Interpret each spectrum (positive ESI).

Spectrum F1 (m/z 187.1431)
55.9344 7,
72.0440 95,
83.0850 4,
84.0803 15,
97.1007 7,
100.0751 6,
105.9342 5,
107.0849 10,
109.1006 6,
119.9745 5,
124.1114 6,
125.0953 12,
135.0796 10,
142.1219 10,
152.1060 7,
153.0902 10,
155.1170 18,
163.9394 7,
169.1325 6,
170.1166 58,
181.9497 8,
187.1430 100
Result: Ion formula C9H19N2O2+; adduct and structure open. RT = 2.7 min.
Fragment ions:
- 72.0440 C3H6NO+ (C6H13NO lost)
- 83.0850 C6H11+ (C3H8N2O2 lost)
- 84.0803 C5H10N+ (C4H9NO2 lost)
- 97.1007 C7H13+ (C2H6N2O2 lost)
- 100.0751 C5H10NO+ (C4H9NO lost)
- 107.0849 C8H11+ (CH8N2O2 lost)
- 109.1006 C8H13+ (CH6N2O2 lost)
- 124.1114 C8H14N+ (CH5NO2 lost)
- 125.0953 C8H13O+ (CH6N2O lost)
- 142.1219 C8H16NO+ (CH3NO lost)
- 152.1060 C9H14NO+ (H2O + NH3 lost)
- 155.1170 C8H15N2O+ (CH4O lost)
- 169.1325 C9H17N2O+ (H2O lost)
- 170.1166 C9H16NO2+ (NH3 lost)
- 187.1430 precursor

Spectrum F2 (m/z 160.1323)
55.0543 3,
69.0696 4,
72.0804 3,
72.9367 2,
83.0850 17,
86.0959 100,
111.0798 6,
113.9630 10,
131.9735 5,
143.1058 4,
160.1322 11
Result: Ion formula C8H18NO2+; adduct and structure open. RT = 3.1 min.
Fragment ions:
- 69.0696 C5H9+ (C3H9NO2 lost)
- 83.0850 C6H11+ (C2H7NO2 lost)
- 86.0959 C5H12N+ (C3H6O2 lost)
- 111.0798 C7H11O+ (CH7NO lost)
- 160.1322 precursor

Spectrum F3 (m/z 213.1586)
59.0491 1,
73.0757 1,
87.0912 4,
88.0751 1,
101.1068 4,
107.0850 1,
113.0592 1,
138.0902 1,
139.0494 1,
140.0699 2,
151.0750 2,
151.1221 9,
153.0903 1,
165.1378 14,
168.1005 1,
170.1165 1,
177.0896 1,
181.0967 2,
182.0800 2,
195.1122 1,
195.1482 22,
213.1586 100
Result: Ion formula C11H21N2O2+; adduct and structure open. RT = 2.9 min.
Fragment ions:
- 59.0491 C3H7O+ (C8H14N2O lost)
- 73.0757 C3H9N2+ (C8H12O2 lost)
- 87.0912 C4H11N2+ (C7H10O2 lost)
- 88.0751 C4H10NO+ (C7H11NO lost)
- 101.1068 C5H13N2+ (C6H8O2 lost)
- 113.0592 C6H9O2+ (C5H12N2 lost)
- 138.0902 C8H12NO+ (C3H9NO lost)
- 140.0699 C7H10NO2+ (C4H11N lost)
- 151.1221 C9H15N2+ (C2H6O2 lost)
- 153.0903 C9H13O2+ (C2H8N2 lost)
- 165.1378 C10H17N2+ (CH4O2 lost)
- 168.1005 C9H14NO2+ (C2H7N lost)
- 170.1165 C9H16NO2+ (C2H5N lost)
- 195.1482 C11H19N2O+ (H2O lost)
- 213.1586 precursor

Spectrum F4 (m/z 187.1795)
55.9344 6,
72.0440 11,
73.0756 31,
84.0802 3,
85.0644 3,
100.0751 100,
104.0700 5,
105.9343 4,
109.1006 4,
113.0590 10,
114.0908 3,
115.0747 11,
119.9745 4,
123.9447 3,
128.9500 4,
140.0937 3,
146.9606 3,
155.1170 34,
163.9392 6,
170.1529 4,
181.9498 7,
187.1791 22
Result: Ion C10H23N2O+, likely [M+H]+ of C10H22N2O; structure open. RT = 2.6 min.
Fragment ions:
- 72.0440 C3H6NO+ (C7H17N lost)
- 73.0756 C3H9N2+ (C7H14O lost)
- 100.0751 C5H10NO+ (C5H13N lost)
- 109.1006 C8H13+ (C2H10N2O lost)
- 170.1529 C10H20NO+ (NH3 lost)
- 187.1791 precursor

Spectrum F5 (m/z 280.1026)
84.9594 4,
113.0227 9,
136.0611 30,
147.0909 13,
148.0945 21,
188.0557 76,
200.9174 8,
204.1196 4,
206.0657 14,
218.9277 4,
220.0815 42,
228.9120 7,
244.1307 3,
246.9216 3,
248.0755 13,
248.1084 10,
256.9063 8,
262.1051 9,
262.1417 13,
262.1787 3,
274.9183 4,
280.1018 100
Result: Ion C11H14N5O4+, likely [M+H]+ of C11H13N5O4; structure open. Likely class: Carboxylic acids and derivatives. RT = 3.1 min.
Fragment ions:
- 113.0227 C5H5O3+ (C6H9N5O lost)
- 136.0611 C5H6N5+ (C6H8O4 lost)
- 147.0909 C9H11N2+ (C2H3N3O4 lost)
- 188.0557 C8H6N5O+ (C3H8O3 lost)
- 206.0657 C8H8N5O2+ (C3H6O2 lost)
- 220.0815 C9H10N5O2+ (C2H4O2 lost)
- 248.0755 C10H10N5O3+ (CH4O lost)
- 280.1018 precursor
Ranked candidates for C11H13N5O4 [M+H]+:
- COC(=O)CC(Nc1ncnc2nc[nH]c12)C(=O)OC (in silico): 17%
- none of these: 83%

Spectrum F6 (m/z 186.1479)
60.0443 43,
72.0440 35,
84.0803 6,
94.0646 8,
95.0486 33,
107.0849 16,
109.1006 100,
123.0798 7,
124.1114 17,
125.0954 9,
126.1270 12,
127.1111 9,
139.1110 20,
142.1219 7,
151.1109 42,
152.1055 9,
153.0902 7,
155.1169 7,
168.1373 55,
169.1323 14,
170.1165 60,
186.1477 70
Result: Ion formula C10H20NO2+; adduct and structure open. RT = 2.7 min.
Fragment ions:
- 60.0443 C2H6NO+ (C8H14O lost)
- 72.0440 C3H6NO+ (C7H14O lost)
- 84.0803 C5H10N+ (C5H10O2 lost)
- 94.0646 C6H8N+ (C4H12O2 lost)
- 95.0486 C6H7O+ (C4H13NO lost)
- 107.0849 C8H11+ (C2H9NO2 lost)
- 109.1006 C8H13+ (C2H7NO2 lost)
- 123.0798 C8H11O+ (C2H9NO lost)
- 124.1114 C8H14N+ (C2H6O2 lost)
- 125.0954 C8H13O+ (C2H7NO lost)
- 126.1270 C8H16N+ (C2H4O2 lost)
- 127.1111 C8H15O+ (C2H5NO lost)
- 139.1110 C9H15O+ (CH5NO lost)
- 142.1219 C8H16NO+ (C2H4O lost)
- 151.1109 C10H15O+ (H2O + NH3 lost)
- 152.1055 C9H14NO+ (CH6O lost)
- 168.1373 C10H18NO+ (H2O lost)
- 170.1165 C9H16NO2+ (CH4 lost)
- 186.1477 precursor

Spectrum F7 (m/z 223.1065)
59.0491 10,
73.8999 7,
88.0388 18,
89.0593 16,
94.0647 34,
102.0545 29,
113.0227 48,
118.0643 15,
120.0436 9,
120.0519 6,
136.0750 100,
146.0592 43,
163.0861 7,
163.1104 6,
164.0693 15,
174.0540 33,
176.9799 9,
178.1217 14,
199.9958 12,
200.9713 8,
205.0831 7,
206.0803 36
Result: Ion C11H15N2O3+, likely [M+H]+ of C11H14N2O3; structure open. Likely class: Organooxygen compounds. RT = 3.0 min.
Fragment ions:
- 59.0491 C3H7O+ (C8H8N2O2 lost)
- 88.0388 C3H6NO2+ (C8H9NO lost)
- 94.0647 C6H8N+ (C5H7NO3 lost)
- 102.0545 C4H8NO2+ (C7H7NO lost)
- 113.0227 C5H5O3+ (C6H10N2 lost)
- 118.0643 C8H8N+ (C3H7NO3 lost)
- 120.0436 C7H6NO+ (C4H9NO2 lost)
- 136.0750 C8H10NO+ (C3H5NO2 lost)
- 146.0592 C9H8NO+ (C2H7NO2 lost)
- 163.0861 C9H11N2O+ (C2H4O2 lost)
- 164.0693 C9H10NO2+ (C2H5NO lost)
- 174.0540 C10H8NO2+ (CH7NO lost)
- 206.0803 C11H12NO3+ (NH3 lost)
Ranked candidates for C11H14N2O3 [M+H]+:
- methyl 2-amino-4-(2-aminophenyl)-4-oxobutanoate, COC(=O)C(N)CC(=O)c1ccccc1N (in silico): 22%
- none of these: 78%

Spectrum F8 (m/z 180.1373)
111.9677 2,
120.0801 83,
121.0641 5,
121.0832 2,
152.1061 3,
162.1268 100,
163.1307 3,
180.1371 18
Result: Ion formula C11H18NO+; adduct and structure open. RT = 3.1 min.
Fragment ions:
- 120.0801 C8H10N+ (C3H8O lost)
- 121.0641 C8H9O+ (C3H9N lost)
- 162.1268 C11H16N+ (H2O lost)
- 180.1371 precursor

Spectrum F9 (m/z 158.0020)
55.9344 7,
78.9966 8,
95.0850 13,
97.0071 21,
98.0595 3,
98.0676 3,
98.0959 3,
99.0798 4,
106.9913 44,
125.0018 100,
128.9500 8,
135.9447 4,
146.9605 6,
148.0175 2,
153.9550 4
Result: Not annotated. RT = 2.8 min

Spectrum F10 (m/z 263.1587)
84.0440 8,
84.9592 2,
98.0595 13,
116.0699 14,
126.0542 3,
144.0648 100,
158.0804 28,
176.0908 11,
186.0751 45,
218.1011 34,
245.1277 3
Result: Ion formula C11H23N2O5+; adduct and structure open. Likely class: Carboxylic acids and derivatives. RT = 3.0 min.
Fragment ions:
- 84.0440 C4H6NO+ (C7H17NO4 lost)
- 98.0595 C5H8NO+ (C6H15NO4 lost)
- 116.0699 C5H10NO2+ (C6H13NO3 lost)
- 144.0648 C6H10NO3+ (C5H13NO2 lost)
- 158.0804 C7H12NO3+ (C4H11NO2 lost)
- 176.0908 C7H14NO4+ (C4H9NO lost)
- 186.0751 C8H12NO4+ (C3H11NO lost)
- 218.1011 C9H16NO5+ (C2H7N lost)

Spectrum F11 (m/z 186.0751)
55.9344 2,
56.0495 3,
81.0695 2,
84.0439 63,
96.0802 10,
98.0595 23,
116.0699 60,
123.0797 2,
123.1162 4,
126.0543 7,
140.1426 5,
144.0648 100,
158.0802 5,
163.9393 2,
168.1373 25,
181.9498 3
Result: Ion formula C8H12NO4+; adduct and structure open. Likely class: Carboxylic acids and derivatives. RT = 3.0 min.
Fragment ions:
- 84.0439 C4H6NO+ (C4H6O3 lost)
- 96.0802 C6H10N+ (C2H2O4 lost)
- 98.0595 C5H8NO+ (C3H4O3 lost)
- 116.0699 C5H10NO2+ (C3H2O2 lost)
- 126.0543 C6H8NO2+ (C2H4O2 lost)
- 144.0648 C6H10NO3+ (C2H2O lost)
- 158.0802 C7H12NO3+ (CO lost)
Ranked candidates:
- N2-Acetyl-aminoadipate, CC(=O)NC(CCCC(=O)O)C(=O)O as [M+H-H2O]+: 6%
- methyl 1-acetyl-5-oxopyrrolidine-2-carboxylate, COC(=O)C1CCC(=O)N1C(C)=O as [M+H]+: 4%
- none of these: 90%

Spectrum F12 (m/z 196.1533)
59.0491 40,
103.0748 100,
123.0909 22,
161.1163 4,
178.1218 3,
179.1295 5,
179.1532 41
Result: Ion C8H22NO4+, likely [M+NH4]+ of C8H18O4; structure open. Likely class: Organooxygen compounds. RT = 2.9 min.
Fragment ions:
- 59.0491 C3H7O+ (C5H15NO3 lost)
- 103.0748 C5H11O2+ (C3H11NO2 lost)
Ranked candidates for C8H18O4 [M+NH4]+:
- 2-(2-(2-ethoxyethoxy)ethoxy)ethanol, COCCOCCOCCOC: 12%
- 1-[2-(2-hydroxypropoxy)ethoxy]propan-2-ol, CC(O)COCCOCC(C)O: 7%
- none of these: 81%

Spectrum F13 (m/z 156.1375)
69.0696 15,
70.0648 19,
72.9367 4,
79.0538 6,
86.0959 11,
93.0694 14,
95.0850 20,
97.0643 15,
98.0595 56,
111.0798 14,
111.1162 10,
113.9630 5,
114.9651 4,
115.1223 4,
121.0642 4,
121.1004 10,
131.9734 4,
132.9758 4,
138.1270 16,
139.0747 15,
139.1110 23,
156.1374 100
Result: Ion formula C9H18NO+; adduct and structure open. RT = 2.7 min.
Fragment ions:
- 69.0696 C5H9+ (C4H9NO lost)
- 70.0648 C4H8N+ (C5H10O lost)
- 79.0538 C6H7+ (C3H11NO lost)
- 86.0959 C5H12N+ (C4H6O lost)
- 93.0694 C7H9+ (C2H9NO lost)
- 95.0850 C7H11+ (C2H7NO lost)
- 97.0643 C6H9O+ (C3H9N lost)
- 98.0595 C5H8NO+ (C4H10 lost)
- 111.0798 C7H11O+ (C2H7N lost)
- 111.1162 C8H15+ (CH3NO lost)
- 121.1004 C9H13+ (H2O + NH3 lost)
- 138.1270 C9H16N+ (H2O lost)
- 139.1110 C9H15O+ (NH3 lost)
- 156.1374 precursor

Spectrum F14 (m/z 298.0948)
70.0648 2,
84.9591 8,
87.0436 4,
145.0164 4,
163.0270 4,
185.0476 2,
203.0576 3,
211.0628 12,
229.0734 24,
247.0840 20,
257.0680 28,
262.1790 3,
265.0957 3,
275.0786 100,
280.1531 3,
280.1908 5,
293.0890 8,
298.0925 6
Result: Unknown. RT = 2.7 min

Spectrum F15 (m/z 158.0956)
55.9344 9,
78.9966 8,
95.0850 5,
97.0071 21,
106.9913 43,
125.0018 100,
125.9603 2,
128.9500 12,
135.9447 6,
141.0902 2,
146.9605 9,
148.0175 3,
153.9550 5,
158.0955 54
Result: Unassigned. RT = 2.8 min

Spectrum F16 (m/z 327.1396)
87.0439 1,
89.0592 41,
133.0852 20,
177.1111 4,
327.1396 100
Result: Ion C14H24NaO7+, likely [M+Na]+ of C14H24O7; structure open. Another ion of the same compound would help confirm this. RT = 3.1 min.
Fragment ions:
- 89.0592 C4H9O2+
- 133.0852 C6H13O3+ (C8H11NaO4 lost)
- 177.1111 C8H17O4+ (C6H7NaO3 lost)
- 327.1396 precursor

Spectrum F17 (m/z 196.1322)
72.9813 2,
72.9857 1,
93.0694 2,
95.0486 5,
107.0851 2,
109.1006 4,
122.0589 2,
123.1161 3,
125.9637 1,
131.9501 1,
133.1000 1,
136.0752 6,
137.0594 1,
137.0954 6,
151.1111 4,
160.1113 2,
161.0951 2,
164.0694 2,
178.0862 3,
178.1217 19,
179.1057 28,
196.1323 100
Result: Ion formula C11H18NO2+; adduct and structure open. RT = 2.8 min.
Fragment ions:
- 93.0694 C7H9+ (C4H9NO2 lost)
- 95.0486 C6H7O+ (C5H11NO lost)
- 107.0851 C8H11+ (C3H7NO2 lost)
- 109.1006 C8H13+ (C3H5NO2 lost)
- 122.0589 C7H8NO+ (C4H10O lost)
- 123.1161 C9H15+ (C2H3NO2 lost)
- 136.0752 C8H10NO+ (C3H8O lost)
- 137.0954 C9H13O+ (C2H5NO lost)
- 151.1111 C10H15O+ (CH3NO lost)
- 160.1113 C11H14N+ (2 H2O lost)
- 161.0951 C11H13O+ (H2O + NH3 lost)
- 178.1217 C11H16NO+ (H2O lost)
- 179.1057 C11H15O2+ (NH3 lost)
- 196.1323 precursor

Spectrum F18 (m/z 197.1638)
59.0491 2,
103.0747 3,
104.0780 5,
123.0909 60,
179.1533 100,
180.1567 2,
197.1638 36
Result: Ion formula C11H21N2O+; adduct and structure open. RT = 2.9 min.
Fragment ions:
- 123.0909 C7H11N2+ (C4H10O lost)
- 179.1533 C11H19N2+ (H2O lost)
- 197.1638 precursor

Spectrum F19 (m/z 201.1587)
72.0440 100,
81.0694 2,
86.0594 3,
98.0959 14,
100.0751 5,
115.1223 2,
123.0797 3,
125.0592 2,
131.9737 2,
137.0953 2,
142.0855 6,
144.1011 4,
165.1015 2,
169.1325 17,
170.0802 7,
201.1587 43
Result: Ion formula C10H21N2O2+; adduct and structure open. RT = 2.8 min.
Fragment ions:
- 72.0440 C3H6NO+ (C7H15NO lost)
- 98.0959 C6H12N+ (C4H9NO2 lost)
- 100.0751 C5H10NO+ (C5H11NO lost)
- 142.0855 C7H12NO2+ (C3H9N lost)
- 144.1011 C7H14NO2+ (C3H7N lost)
- 169.1325 C9H17N2O+ (CH4O lost)
- 201.1587 precursor

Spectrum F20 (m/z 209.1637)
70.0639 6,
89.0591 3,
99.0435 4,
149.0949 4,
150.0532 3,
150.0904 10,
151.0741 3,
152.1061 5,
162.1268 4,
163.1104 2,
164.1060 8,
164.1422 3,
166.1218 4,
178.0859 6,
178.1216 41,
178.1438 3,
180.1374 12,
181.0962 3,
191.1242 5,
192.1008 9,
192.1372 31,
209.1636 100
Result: Ion formula C12H21N2O+; adduct and structure open. RT = 2.9 min.
Fragment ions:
- 70.0639 C4H8N+ (C8H13NO lost)
- 149.0949 C10H13O+ (C2H8N2 lost)
- 150.0904 C9H12NO+ (C3H9N lost)
- 152.1061 C9H14NO+ (C3H7N lost)
- 162.1268 C11H16N+ (CH5NO lost)
- 163.1104 C11H15O+ (CH6N2 lost)
- 164.1060 C10H14NO+ (C2H7N lost)
- 164.1422 C11H18N+ (CH3NO lost)
- 166.1218 C10H16NO+ (C2H5N lost)
- 178.1216 C11H16NO+ (CH5N lost)
- 180.1374 C11H18NO+ (CH3N lost)
- 192.1372 C12H18NO+ (NH3 lost)
- 209.1636 precursor

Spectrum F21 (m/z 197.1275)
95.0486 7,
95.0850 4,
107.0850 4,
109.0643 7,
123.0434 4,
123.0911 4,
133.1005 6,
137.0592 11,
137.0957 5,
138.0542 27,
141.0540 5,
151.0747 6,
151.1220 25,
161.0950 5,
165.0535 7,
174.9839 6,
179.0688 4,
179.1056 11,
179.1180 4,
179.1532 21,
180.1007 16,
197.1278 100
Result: Ion formula C10H17N2O2+; adduct and structure open. RT = 3.0 min.
Fragment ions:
- 95.0486 C6H7O+ (C4H10N2O lost)
- 95.0850 C7H11+ (C3H6N2O2 lost)
- 107.0850 C8H11+ (C2H6N2O2 lost)
- 109.0643 C7H9O+ (C3H8N2O lost)
- 123.0434 C7H7O2+ (C3H10N2 lost)
- 123.0911 C7H11N2+ (C3H6O2 lost)
- 137.0592 C8H9O2+ (C2H8N2 lost)
- 137.0957 C9H13O+ (CH4N2O lost)
- 138.0542 C7H8NO2+ (C3H9N lost)
- 151.0747 C9H11O2+ (CH6N2 lost)
- 151.1220 C9H15N2+ (CH2O2 lost)
- 180.1007 C10H14NO2+ (NH3 lost)
- 197.1278 precursor

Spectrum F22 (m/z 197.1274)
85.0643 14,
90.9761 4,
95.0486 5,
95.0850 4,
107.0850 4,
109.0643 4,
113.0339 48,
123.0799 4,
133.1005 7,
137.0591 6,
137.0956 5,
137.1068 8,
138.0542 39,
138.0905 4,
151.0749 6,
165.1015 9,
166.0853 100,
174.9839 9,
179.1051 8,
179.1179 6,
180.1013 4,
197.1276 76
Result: Ion formula C10H17N2O2+; adduct and structure open. RT = 2.6 min.
Fragment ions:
- 85.0643 C5H9O+ (C5H8N2O lost)
- 95.0486 C6H7O+ (C4H10N2O lost)
- 107.0850 C8H11+ (C2H6N2O2 lost)
- 113.0339 C4H5N2O2+ (C6H12 lost)
- 123.0799 C8H11O+ (C2H6N2O lost)
- 137.0591 C8H9O2+ (C2H8N2 lost)
- 137.0956 C9H13O+ (CH4N2O lost)
- 137.1068 C8H13N2+ (C2H4O2 lost)
- 138.0542 C7H8NO2+ (C3H9N lost)
- 138.0905 C8H12NO+ (C2H5NO lost)
- 151.0749 C9H11O2+ (CH6N2 lost)
- 165.1015 C9H13N2O+ (CH4O lost)
- 166.0853 C9H12NO2+ (CH5N lost)
- 180.1013 C10H14NO2+ (NH3 lost)
- 197.1276 precursor

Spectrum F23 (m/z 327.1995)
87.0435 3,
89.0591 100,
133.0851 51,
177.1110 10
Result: Ion formula C14H31O8+; adduct and structure open. Likely class: Organooxygen compounds. RT = 3.1 min.
Fragment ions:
- 89.0591 C4H9O2+
- 133.0851 C6H13O3+ (C8H18O5 lost)
- 177.1110 C8H17O4+ (C6H14O4 lost)

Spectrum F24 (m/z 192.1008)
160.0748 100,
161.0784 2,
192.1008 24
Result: Ion formula C11H14NO2+; adduct and structure open. RT = 3.0 min.
Fragment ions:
- 160.0748 C10H10NO+ (CH4O lost)
- 192.1008 precursor

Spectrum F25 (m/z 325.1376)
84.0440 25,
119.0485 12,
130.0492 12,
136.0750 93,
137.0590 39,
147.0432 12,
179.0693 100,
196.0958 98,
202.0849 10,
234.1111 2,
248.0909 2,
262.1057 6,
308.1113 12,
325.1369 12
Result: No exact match. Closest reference: Glutamyltyrosine, NC(CCC(=O)NC(Cc1ccc(O)cc1)C(=O)O)C(=O)O ([M+H]+ 311.1238), shifted by +14.0157 (+CH2). Ion C15H21N2O6+, neutral C15H20N2O6. Suggests one more CH2 (methylated form or homolog). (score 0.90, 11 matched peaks). RT = 2.9 min.
Fragment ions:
- 84.0440 C4H6NO+
- 119.0485 C8H7O+
- 130.0492 C5H8NO3+ (C10H13NO3 lost)
- 136.0750 C8H10NO+ (C7H11NO5 lost)
- 137.0590 C8H9O2+ (C7H12N2O4 lost)
- 147.0432 C9H7O2+ (C6H14N2O4 lost)
- 179.0693 C10H11O3+ (C5H10N2O3 lost)
- 196.0958 C10H14NO3+ (C5H7NO3 lost)
- 202.0849 C12H12NO2+ (C3H9NO4 lost)
- 248.0909 C13H14NO4+ (C2H7NO2 lost)
- 262.1057 C14H16NO4+ (CH5NO2 lost)
- 308.1113 C15H18NO6+ (NH3 lost)
- 325.1369 precursor

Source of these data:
Listed for the study as a whole: environmental samples, Synechococcus
Instrument: Q Exactive Plus
Preparation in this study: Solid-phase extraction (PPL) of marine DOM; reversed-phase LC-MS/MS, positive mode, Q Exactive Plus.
Run details: material: algal extract; method: positive mode MS2, Q Exactive Plus
Project: DOM Inter-Laboratory-LCMS-2021-Lab030
